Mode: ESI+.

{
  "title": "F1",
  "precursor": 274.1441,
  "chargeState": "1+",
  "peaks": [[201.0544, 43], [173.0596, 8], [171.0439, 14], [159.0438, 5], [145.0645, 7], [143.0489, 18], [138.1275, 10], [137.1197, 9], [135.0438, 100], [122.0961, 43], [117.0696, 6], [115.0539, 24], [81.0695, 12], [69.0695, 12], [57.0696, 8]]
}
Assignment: C16H19NO3, [M+H]+: Piperlonguminine or an isomer (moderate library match). CC(C)CNC(=O)C=CC=Cc1ccc2c(c1)OCO2. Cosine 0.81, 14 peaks. It comes off at 9.3 min.
Peaks: m/z 57.0696 C4H9+; m/z 115.0539 C9H7+; m/z 117.0696 C9H9+; m/z 135.0438 C8H7O2+; m/z 143.0489 C10H7O+; m/z 145.0645 C10H9O+; m/z 159.0438 C10H7O2+; m/z 171.0439 C11H7O2+; m/z 173.0596 C11H9O2+; m/z 201.0544 C12H9O3+

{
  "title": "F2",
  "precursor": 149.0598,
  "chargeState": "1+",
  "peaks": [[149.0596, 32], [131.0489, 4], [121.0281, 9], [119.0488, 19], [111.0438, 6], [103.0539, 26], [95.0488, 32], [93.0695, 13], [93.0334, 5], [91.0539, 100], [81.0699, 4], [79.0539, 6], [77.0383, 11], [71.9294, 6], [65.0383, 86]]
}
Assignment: The ion is C9H9O2+. Possibly formed in the source. It comes off at 9.3 min.
Peaks: m/z 65.0383 C5H5+; m/z 77.0383 C6H5+; m/z 79.0539 C6H7+; m/z 91.0539 C7H7+; m/z 93.0334 C6H5O+; m/z 93.0695 C7H9+; m/z 95.0488 C6H7O+; m/z 103.0539 C8H7+; m/z 111.0438 C6H7O2+; m/z 119.0488 C8H7O+; m/z 121.0281 C7H5O2+; m/z 131.0489 C9H7O+; m/z 149.0596 C9H9O2+ precursor

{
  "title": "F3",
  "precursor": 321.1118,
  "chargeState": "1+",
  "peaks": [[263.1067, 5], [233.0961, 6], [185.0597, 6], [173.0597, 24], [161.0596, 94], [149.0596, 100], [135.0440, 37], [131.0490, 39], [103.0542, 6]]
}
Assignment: The ion is C20H17O4+. It comes off at 9.3 min.
Peaks: m/z 103.0542 C8H7+; m/z 131.0490 C9H7O+; m/z 135.0440 C8H7O2+; m/z 149.0596 C9H9O2+; m/z 161.0596 C10H9O2+; m/z 173.0597 C11H9O2+; m/z 185.0597 C12H9O2+; m/z 233.0961 C17H13O+; m/z 263.1067 C18H15O2+

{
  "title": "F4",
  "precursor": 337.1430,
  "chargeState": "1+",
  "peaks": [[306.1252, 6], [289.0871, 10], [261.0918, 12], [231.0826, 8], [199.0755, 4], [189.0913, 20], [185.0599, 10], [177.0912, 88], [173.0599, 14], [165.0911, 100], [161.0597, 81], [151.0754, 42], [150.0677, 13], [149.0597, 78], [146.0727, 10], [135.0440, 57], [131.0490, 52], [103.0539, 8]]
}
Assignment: The ion is C21H21O4+. It comes off at 9.3 min.
Peaks: m/z 103.0539 C8H7+; m/z 131.0490 C9H7O+; m/z 135.0440 C8H7O2+; m/z 146.0727 C10H10O+•; m/z 149.0597 C9H9O2+; m/z 150.0677 C9H10O2+•; m/z 151.0754 C9H11O2+; m/z 161.0597 C10H9O2+; m/z 165.0911 C10H13O2+; m/z 173.0599 C11H9O2+; m/z 177.0912 C11H13O2+; m/z 185.0599 C12H9O2+; m/z 189.0913 C12H13O2+; m/z 199.0755 C13H11O2+

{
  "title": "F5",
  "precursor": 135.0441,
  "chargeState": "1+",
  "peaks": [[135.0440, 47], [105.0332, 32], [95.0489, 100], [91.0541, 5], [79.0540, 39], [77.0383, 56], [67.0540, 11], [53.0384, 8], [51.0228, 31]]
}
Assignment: The ion is C8H7O2+. Co-elutes with F3, which gives this ion as a fragment: possibly formed in the source. It comes off at 9.3 min.
Peaks: m/z 51.0228 C4H3+; m/z 53.0384 C4H5+; m/z 77.0383 C6H5+; m/z 79.0540 C6H7+; m/z 91.0541 C7H7+; m/z 105.0332 C7H5O+; m/z 135.0440 C8H7O2+ precursor

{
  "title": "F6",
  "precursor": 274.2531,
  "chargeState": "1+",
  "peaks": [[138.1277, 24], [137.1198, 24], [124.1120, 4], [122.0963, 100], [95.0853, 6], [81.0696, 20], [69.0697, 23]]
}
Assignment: Ion C19H32N+, likely [M+H]+ of C19H31N; structure open. It comes off at 9.3 min.
Peaks: m/z 69.0697 C5H9+; m/z 81.0696 C6H9+; m/z 95.0853 C7H11+; m/z 122.0963 C8H12N+; m/z 124.1120 C8H14N+; m/z 138.1277 C9H16N+

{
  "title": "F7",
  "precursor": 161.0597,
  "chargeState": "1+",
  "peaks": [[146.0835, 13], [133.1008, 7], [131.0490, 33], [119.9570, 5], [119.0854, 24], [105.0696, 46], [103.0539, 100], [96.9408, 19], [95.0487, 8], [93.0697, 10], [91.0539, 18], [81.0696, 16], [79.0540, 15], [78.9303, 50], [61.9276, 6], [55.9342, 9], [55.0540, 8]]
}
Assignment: The ion is C10H9O2+. It comes off at 9.4 min.
Peaks: m/z 79.0540 C6H7+; m/z 91.0539 C7H7+; m/z 95.0487 C6H7O+; m/z 103.0539 C8H7+; m/z 105.0696 C8H9+; m/z 131.0490 C9H7O+

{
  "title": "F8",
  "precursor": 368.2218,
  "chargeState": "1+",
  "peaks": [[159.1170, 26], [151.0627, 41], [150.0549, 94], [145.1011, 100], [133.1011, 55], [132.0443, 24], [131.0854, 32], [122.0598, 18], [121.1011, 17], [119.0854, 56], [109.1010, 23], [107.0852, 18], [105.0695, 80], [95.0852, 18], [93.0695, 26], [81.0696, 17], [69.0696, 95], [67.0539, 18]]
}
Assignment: Tentative composition C23H30NO3+. It comes off at 9.5 min.
Peaks: m/z 67.0539 C5H7+; m/z 69.0696 C5H9+; m/z 81.0696 C6H9+; m/z 93.0695 C7H9+; m/z 95.0852 C7H11+; m/z 105.0695 C8H9+; m/z 107.0852 C8H11+; m/z 109.1010 C8H13+; m/z 119.0854 C9H11+; m/z 121.1011 C9H13+; m/z 122.0598 C7H8NO+; m/z 131.0854 C10H11+; m/z 132.0443 C8H6NO+; m/z 133.1011 C10H13+; m/z 145.1011 C11H13+; m/z 150.0549 C8H8NO2+; m/z 151.0627 C8H9NO2+•; m/z 159.1170 C12H15+

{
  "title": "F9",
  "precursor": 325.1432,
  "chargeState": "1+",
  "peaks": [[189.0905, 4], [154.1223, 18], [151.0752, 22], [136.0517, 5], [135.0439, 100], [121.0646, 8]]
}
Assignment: The ion is C20H21O4+. It comes off at 9.5 min.
Peaks: m/z 121.0646 C8H9O+; m/z 135.0439 C8H7O2+; m/z 151.0752 C9H11O2+; m/z 189.0905 C12H13O2+

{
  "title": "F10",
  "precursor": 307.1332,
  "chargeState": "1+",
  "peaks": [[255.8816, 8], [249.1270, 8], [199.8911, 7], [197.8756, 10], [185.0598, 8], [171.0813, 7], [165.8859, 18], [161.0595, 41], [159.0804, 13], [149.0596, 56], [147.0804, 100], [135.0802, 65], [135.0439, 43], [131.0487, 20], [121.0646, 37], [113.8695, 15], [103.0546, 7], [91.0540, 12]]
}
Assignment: The ion is C20H19O3+. It comes off at 9.6 min.
Peaks: m/z 91.0540 C7H7+; m/z 103.0546 C8H7+; m/z 121.0646 C8H9O+; m/z 131.0487 C9H7O+; m/z 135.0439 C8H7O2+; m/z 135.0802 C9H11O+; m/z 147.0804 C10H11O+; m/z 149.0596 C9H9O2+; m/z 159.0804 C11H11O+; m/z 161.0595 C10H9O2+; m/z 185.0598 C12H9O2+; m/z 249.1270 C18H17O+

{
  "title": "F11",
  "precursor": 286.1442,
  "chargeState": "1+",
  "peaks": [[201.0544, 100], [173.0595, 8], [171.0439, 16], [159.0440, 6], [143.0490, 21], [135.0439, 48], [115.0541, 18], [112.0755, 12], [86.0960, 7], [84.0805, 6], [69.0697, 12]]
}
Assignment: Putatively Piperine (C17H19NO3, [M+H]+): O=C(C=CC=Cc1ccc2c(c1)OCO2)N1CCCCC1. (Alkaloids and derivatives). It comes off at 9.8 min.
Peaks: m/z 69.0697 C5H9+; m/z 84.0805 C5H10N+ tetrahydropyridinium (piperidine type); m/z 86.0960 C5H12N+ (piece *N1CCCCC1); m/z 112.0755 C6H10NO+ (piece *C(=O)N1CCCCC1); m/z 115.0541 C9H7+; m/z 135.0439 C8H7O2+; m/z 143.0490 C10H7O+; m/z 159.0440 C10H7O2+; m/z 171.0439 C11H7O2+; m/z 173.0595 C11H9O2+ (piece *C=CC=Cc1ccc2c(c1)OCO2); m/z 201.0544 C12H9O3+ (piece *C(=O)C=CC=Cc1ccc2c(c1)OCO2)

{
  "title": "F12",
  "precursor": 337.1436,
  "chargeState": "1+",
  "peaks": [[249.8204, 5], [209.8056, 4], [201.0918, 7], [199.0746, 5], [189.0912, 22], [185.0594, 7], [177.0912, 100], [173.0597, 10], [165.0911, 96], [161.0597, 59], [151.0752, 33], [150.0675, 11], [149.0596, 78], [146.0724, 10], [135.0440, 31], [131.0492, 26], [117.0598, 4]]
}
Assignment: The ion is C21H21O4+. It comes off at 9.8 min.
Peaks: m/z 131.0492 C9H7O+; m/z 135.0440 C8H7O2+; m/z 149.0596 C9H9O2+; m/z 150.0675 C9H10O2+•; m/z 151.0752 C9H11O2+; m/z 161.0597 C10H9O2+; m/z 165.0911 C10H13O2+; m/z 173.0597 C11H9O2+; m/z 177.0912 C11H13O2+; m/z 185.0594 C12H9O2+; m/z 189.0912 C12H13O2+; m/z 199.0746 C13H11O2+

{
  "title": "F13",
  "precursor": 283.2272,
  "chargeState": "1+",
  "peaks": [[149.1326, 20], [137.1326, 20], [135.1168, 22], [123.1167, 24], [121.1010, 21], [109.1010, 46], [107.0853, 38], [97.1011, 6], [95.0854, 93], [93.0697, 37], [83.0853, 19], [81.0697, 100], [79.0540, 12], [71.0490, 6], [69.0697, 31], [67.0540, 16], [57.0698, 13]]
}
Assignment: The ion is C17H31O3+. It comes off at 9.8 min.
Peaks: m/z 57.0698 C4H9+; m/z 67.0540 C5H7+; m/z 69.0697 C5H9+; m/z 71.0490 C4H7O+; m/z 79.0540 C6H7+; m/z 81.0697 C6H9+; m/z 83.0853 C6H11+; m/z 93.0697 C7H9+; m/z 95.0854 C7H11+; m/z 97.1011 C7H13+; m/z 107.0853 C8H11+; m/z 109.1010 C8H13+; m/z 121.1010 C9H13+; m/z 123.1167 C9H15+; m/z 135.1168 C10H15+; m/z 137.1326 C10H17+; m/z 149.1326 C11H17+

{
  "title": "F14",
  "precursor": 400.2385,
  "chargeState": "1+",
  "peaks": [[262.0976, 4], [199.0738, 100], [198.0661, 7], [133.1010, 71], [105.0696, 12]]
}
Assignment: Tentative composition C26H30N3O+. It comes off at 10.0 min.
Peaks: m/z 105.0696 C8H9+; m/z 133.1010 C10H13+; m/z 198.0661 C11H8N3O+; m/z 199.0738 C11H9N3O+•; m/z 262.0976 C16H12N3O+

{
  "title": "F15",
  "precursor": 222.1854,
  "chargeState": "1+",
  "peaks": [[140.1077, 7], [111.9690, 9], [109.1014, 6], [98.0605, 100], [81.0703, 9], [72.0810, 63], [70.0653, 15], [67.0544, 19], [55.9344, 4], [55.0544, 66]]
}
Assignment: The ion is C14H24NO+. Likely class: Pyrrolidines. It comes off at 10.1 min.
Peaks: m/z 55.0544 C4H7+; m/z 67.0544 C5H7+; m/z 70.0653 C4H8N+; m/z 72.0810 C4H10N+; m/z 81.0703 C6H9+; m/z 98.0605 C5H8NO+; m/z 109.1014 C8H13+; m/z 140.1077 C8H14NO+

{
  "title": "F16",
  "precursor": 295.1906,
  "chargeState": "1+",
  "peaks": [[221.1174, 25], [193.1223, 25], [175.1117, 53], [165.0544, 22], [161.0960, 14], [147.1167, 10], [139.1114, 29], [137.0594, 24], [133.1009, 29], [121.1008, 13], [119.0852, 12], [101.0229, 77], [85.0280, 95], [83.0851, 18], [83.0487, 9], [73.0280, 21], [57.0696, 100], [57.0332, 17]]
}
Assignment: The ion is C17H27O4+. It comes off at 10.1 min.
Peaks: m/z 57.0332 C3H5O+; m/z 57.0696 C4H9+; m/z 73.0280 C3H5O2+; m/z 83.0487 C5H7O+; m/z 83.0851 C6H11+; m/z 85.0280 C4H5O2+; m/z 101.0229 C4H5O3+; m/z 119.0852 C9H11+; m/z 121.1008 C9H13+; m/z 133.1009 C10H13+; m/z 137.0594 C8H9O2+; m/z 139.1114 C9H15O+; m/z 147.1167 C11H15+; m/z 161.0960 C11H13O+; m/z 165.0544 C9H9O3+; m/z 175.1117 C12H15O+; m/z 193.1223 C12H17O2+; m/z 221.1174 C13H17O3+

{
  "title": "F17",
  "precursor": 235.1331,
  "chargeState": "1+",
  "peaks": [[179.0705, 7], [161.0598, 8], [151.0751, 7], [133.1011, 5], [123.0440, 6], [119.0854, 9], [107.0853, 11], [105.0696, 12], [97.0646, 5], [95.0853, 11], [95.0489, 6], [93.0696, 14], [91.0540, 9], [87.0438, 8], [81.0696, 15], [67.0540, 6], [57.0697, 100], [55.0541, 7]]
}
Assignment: The ion is C14H19O3+. It comes off at 10.2 min.
Peaks: m/z 55.0541 C4H7+; m/z 57.0697 C4H9+; m/z 67.0540 C5H7+; m/z 81.0696 C6H9+; m/z 87.0438 C4H7O2+; m/z 91.0540 C7H7+; m/z 93.0696 C7H9+; m/z 95.0489 C6H7O+; m/z 95.0853 C7H11+; m/z 97.0646 C6H9O+; m/z 105.0696 C8H9+; m/z 107.0853 C8H11+; m/z 119.0854 C9H11+; m/z 123.0440 C7H7O2+; m/z 133.1011 C10H13+; m/z 151.0751 C9H11O2+; m/z 161.0598 C10H9O2+; m/z 179.0705 C10H11O3+

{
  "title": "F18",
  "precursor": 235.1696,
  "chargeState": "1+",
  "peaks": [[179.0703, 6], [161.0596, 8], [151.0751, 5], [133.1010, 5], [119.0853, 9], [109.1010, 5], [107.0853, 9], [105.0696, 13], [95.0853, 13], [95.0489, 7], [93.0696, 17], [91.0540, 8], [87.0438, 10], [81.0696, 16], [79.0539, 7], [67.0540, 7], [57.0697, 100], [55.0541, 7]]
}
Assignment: Ion C15H23O2+, likely [M+H]+ of C15H22O2; structure open. It comes off at 10.2 min.
Peaks: m/z 55.0541 C4H7+; m/z 57.0697 C4H9+; m/z 67.0540 C5H7+; m/z 79.0539 C6H7+; m/z 81.0696 C6H9+; m/z 87.0438 C4H7O2+; m/z 91.0540 C7H7+; m/z 93.0696 C7H9+; m/z 95.0489 C6H7O+; m/z 95.0853 C7H11+; m/z 105.0696 C8H9+; m/z 107.0853 C8H11+; m/z 109.1010 C8H13+; m/z 119.0853 C9H11+; m/z 133.1010 C10H13+; m/z 151.0751 C9H11O2+

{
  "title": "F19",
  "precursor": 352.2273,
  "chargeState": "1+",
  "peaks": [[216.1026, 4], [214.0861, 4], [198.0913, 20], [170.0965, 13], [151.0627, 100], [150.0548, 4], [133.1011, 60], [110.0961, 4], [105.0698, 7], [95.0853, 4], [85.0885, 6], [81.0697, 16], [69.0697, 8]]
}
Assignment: Ion C23H30NO2+, likely [M+H]+ of C23H29NO2; structure open. It comes off at 10.3 min.
Peaks: m/z 69.0697 C5H9+; m/z 81.0697 C6H9+; m/z 95.0853 C7H11+; m/z 105.0698 C8H9+; m/z 110.0961 C7H12N+; m/z 133.1011 C10H13+; m/z 150.0548 C8H8NO2+; m/z 151.0627 C8H9NO2+•; m/z 170.0965 C12H12N+; m/z 198.0913 C13H12NO+; m/z 214.0861 C13H12NO2+

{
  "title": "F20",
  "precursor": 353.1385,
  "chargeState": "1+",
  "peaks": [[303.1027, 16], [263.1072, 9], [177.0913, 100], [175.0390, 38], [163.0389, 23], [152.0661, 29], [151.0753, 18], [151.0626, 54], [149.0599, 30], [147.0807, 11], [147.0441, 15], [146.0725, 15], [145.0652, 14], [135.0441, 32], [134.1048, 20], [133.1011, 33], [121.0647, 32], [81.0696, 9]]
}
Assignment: The ion is C21H21O5+. It comes off at 10.3 min.
Peaks: m/z 81.0696 C6H9+; m/z 121.0647 C8H9O+; m/z 133.1011 C10H13+; m/z 135.0441 C8H7O2+; m/z 145.0652 C10H9O+; m/z 146.0725 C10H10O+•; m/z 147.0441 C9H7O2+; m/z 147.0807 C10H11O+; m/z 149.0599 C9H9O2+; m/z 151.0753 C9H11O2+; m/z 163.0389 C9H7O3+; m/z 175.0390 C10H7O3+; m/z 177.0913 C11H13O2+; m/z 263.1072 C18H15O2+

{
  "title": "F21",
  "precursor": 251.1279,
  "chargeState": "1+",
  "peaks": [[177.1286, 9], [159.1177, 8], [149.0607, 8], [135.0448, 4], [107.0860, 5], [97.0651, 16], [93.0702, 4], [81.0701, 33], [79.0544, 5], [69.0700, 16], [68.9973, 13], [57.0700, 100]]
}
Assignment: Ion C14H19O4+, likely [M+H]+ of C14H18O4; structure open. It comes off at 10.3 min.
Peaks: m/z 57.0700 C4H9+; m/z 68.9973 C3HO2+; m/z 69.0700 C5H9+; m/z 79.0544 C6H7+; m/z 81.0701 C6H9+; m/z 93.0702 C7H9+; m/z 97.0651 C6H9O+; m/z 107.0860 C8H11+; m/z 135.0448 C8H7O2+
Possible structures for C14H18O4 [M+H]+ (probability): 0.10 3,6-ditert-butylfuro[3,2-b]furan-2,5-dione, CC(C)(C)C1=C2OC(=O)C(C(C)(C)C)=C2OC1=O; 0.07 1,4-ditert-butylfuro[3,4-c]furan-3,6-dione, CC(C)(C)C1=C2C(=O)OC(C(C)(C)C)=C2C(=O)O1; 0.06 C=CC1(C)COC(=O)C12OC(C(C)CC)=CC2=O; 0.77 something else

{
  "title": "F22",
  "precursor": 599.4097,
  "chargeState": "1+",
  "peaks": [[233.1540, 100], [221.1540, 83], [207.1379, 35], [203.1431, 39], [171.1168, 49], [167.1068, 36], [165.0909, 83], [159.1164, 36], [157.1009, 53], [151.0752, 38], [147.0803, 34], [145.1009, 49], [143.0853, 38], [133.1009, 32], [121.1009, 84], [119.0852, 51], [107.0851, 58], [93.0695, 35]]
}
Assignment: Tentative composition C40H55O4+. It comes off at 10.5 min.
Peaks: m/z 93.0695 C7H9+; m/z 107.0851 C8H11+; m/z 119.0852 C9H11+; m/z 121.1009 C9H13+; m/z 133.1009 C10H13+; m/z 143.0853 C11H11+; m/z 145.1009 C11H13+; m/z 147.0803 C10H11O+; m/z 151.0752 C9H11O2+; m/z 157.1009 C12H13+; m/z 159.1164 C12H15+; m/z 165.0909 C10H13O2+; m/z 167.1068 C10H15O2+; m/z 171.1168 C13H15+; m/z 203.1431 C14H19O+; m/z 207.1379 C13H19O2+; m/z 221.1540 C14H21O2+; m/z 233.1540 C15H21O2+

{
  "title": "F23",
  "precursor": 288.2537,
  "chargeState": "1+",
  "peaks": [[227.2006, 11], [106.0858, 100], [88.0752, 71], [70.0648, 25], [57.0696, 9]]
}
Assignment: Putatively Lauryl diethanolamide (C16H33NO3, [M+H]+): C(CC)CCCCCCCCC(=O)N(CCO)CCO Chain isomers are possible. Class: Fatty Acyls. It comes off at 10.6 min.
Peaks: m/z 57.0696 C4H9+; m/z 70.0648 C4H8N+; m/z 88.0752 C4H10NO+; m/z 106.0858 C4H12NO2+; m/z 227.2006 C14H27O2+

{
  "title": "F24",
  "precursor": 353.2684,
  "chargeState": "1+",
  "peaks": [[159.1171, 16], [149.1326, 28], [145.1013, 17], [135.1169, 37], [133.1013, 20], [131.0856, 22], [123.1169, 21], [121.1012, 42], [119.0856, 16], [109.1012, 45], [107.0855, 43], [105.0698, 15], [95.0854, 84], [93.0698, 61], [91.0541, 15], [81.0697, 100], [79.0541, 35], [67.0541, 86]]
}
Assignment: Lipid MG 18:3 (C21H36O4, [M+H]+); chains and positions are not fixed. It comes off at 10.6 min.
Peaks: m/z 67.0541 C5H7+; m/z 79.0541 C6H7+; m/z 81.0697 C6H9+; m/z 91.0541 C7H7+; m/z 93.0698 C7H9+; m/z 95.0854 C7H11+; m/z 105.0698 C8H9+; m/z 107.0855 C8H11+; m/z 109.1012 C8H13+; m/z 119.0856 C9H11+; m/z 121.1012 C9H13+; m/z 123.1169 C9H15+; m/z 131.0856 C10H11+; m/z 133.1013 C10H13+; m/z 135.1169 C10H15+; m/z 145.1013 C11H13+; m/z 149.1326 C11H17+; m/z 159.1171 C12H15+

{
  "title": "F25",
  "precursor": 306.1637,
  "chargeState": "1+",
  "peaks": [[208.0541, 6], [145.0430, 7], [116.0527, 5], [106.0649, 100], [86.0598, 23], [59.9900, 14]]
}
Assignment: [M+H]+ of C16H23N3OS. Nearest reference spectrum buprofezin, CC(C)N1C(=O)N(c2ccccc2)CSC1=NC(C)(C)C; the fit is partial, so an isomer is as likely. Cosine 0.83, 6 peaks. It comes off at 10.6 min.
Peaks: m/z 86.0598 C4H8NO+; m/z 106.0649 C7H8N+; m/z 116.0527 C5H10NS+; m/z 145.0430 C5H9N2OS+; m/z 208.0541 C9H10N3OS+

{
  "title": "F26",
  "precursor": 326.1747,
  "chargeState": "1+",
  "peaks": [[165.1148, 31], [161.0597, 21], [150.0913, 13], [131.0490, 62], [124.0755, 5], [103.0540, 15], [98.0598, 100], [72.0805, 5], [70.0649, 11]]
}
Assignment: The ion is C20H24NO3+. Likely class: Benzodioxoles. It comes off at 10.7 min.
Peaks: m/z 70.0649 C4H8N+; m/z 72.0805 C4H10N+; m/z 98.0598 C5H8NO+; m/z 103.0540 C8H7+; m/z 124.0755 C7H10NO+; m/z 131.0490 C9H7O+; m/z 150.0913 C9H12NO+; m/z 161.0597 C10H9O2+; m/z 165.1148 C10H15NO+•

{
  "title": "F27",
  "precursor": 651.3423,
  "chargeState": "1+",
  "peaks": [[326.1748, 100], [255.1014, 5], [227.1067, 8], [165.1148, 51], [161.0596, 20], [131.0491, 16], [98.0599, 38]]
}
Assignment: The ion is C40H47N2O6+. Likely class: Benzodioxoles. It comes off at 10.7 min.
Peaks: m/z 98.0599 C5H8NO+; m/z 131.0491 C9H7O+; m/z 161.0596 C10H9O2+; m/z 165.1148 C10H15NO+•; m/z 227.1067 C15H15O2+; m/z 255.1014 C16H15O3+; m/z 326.1748 C20H24NO3+

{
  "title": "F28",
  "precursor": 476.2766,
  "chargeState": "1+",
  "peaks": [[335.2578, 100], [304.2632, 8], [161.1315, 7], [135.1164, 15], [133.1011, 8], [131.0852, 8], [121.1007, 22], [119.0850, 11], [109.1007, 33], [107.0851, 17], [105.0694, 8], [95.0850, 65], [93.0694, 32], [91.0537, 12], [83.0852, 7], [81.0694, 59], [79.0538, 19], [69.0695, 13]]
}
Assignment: LPE 18:3, C23H42NO7P, [M+H]+; lysophosphatidylethanolamine by its class-specific fragments. The chain is known only by its carbons and double bonds. It comes off at 10.7 min.
Peaks: m/z 69.0695 C5H9+; m/z 79.0538 C6H7+; m/z 81.0694 C6H9+; m/z 83.0852 C6H11+; m/z 91.0537 C7H7+; m/z 93.0694 C7H9+; m/z 95.0850 C7H11+; m/z 105.0694 C8H9+; m/z 107.0851 C8H11+; m/z 109.1007 C8H13+; m/z 119.0850 C9H11+; m/z 121.1007 C9H13+; m/z 131.0852 C10H11+; m/z 133.1011 C10H13+; m/z 135.1164 C10H15+; m/z 161.1315 C12H17+; m/z 304.2632 C20H34NO+; m/z 335.2578 C21H35O3+

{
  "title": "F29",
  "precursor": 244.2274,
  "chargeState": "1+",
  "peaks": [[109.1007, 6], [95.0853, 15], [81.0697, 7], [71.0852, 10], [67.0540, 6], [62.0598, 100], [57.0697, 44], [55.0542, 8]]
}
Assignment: C14H29NO2, seen as [M+H]+. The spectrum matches N-lauroylethanolamine, CCCCCCCCCCCC(=O)NCCO (MSI level 2). Branching and double-bond position are not determined by this spectrum. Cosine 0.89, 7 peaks. It comes off at 10.8 min.
Peaks: m/z 57.0697 C4H9+; m/z 62.0598 C2H8NO+; m/z 67.0540 C5H7+; m/z 71.0852 C5H11+; m/z 81.0697 C6H9+; m/z 95.0853 C7H11+; m/z 109.1007 C8H13+

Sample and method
Source: Piper
Acquired on: Orbitrap ID-X
Preparation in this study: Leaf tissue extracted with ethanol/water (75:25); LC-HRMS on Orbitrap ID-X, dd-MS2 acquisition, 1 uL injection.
Run details: method: LC-HRMS Orbitrap ID-X, dd-MS2, 1 uL injection; extract: ethanol/water 75:25; material: leaf
Title: Piper Plants LC-HRMS Screening
